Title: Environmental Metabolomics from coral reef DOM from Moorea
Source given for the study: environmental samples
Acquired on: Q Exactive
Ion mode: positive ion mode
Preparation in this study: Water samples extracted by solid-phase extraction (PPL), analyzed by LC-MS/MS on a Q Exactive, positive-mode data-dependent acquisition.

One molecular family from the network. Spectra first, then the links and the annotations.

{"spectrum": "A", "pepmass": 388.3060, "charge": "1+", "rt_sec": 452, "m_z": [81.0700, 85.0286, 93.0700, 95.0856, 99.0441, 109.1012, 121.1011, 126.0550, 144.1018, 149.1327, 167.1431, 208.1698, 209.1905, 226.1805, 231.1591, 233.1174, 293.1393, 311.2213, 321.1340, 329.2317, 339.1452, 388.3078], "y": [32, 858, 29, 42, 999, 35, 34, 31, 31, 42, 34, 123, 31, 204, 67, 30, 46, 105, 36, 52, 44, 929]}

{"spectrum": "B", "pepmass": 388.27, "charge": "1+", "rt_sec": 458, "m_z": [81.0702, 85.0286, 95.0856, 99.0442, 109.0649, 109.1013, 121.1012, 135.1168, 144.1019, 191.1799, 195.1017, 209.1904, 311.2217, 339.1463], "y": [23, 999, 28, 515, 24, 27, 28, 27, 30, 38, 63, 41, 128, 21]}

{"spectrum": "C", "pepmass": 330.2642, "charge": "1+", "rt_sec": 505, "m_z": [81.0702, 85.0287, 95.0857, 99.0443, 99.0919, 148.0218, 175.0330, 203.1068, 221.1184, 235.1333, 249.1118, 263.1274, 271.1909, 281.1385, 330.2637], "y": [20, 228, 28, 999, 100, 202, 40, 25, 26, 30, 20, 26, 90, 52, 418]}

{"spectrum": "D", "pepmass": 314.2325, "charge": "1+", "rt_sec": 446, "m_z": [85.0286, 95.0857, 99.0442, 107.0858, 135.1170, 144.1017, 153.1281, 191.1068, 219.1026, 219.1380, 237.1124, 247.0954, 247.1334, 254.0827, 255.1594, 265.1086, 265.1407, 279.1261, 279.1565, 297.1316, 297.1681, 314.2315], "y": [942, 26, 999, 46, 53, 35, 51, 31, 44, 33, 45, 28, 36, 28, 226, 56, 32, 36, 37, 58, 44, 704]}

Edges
B vs D: delta m/z 74.0375, +C3H6O2
C vs D: delta m/z 16.0316, +CH4
A vs D: delta m/z 74.0735, +C4H10O

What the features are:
B: CAR 13:1;O2, C20H37NO6, [M+H]+; acylcarnitine by its class-specific fragments.
D: acylcarnitine; CAR 10:1; C17H31NO4; [M+H]+.
C: The ion is C18H36NO4+.
A: [M+H]+ of CAR 14:0;O, C21H41NO5 (rule-based lipid annotation).
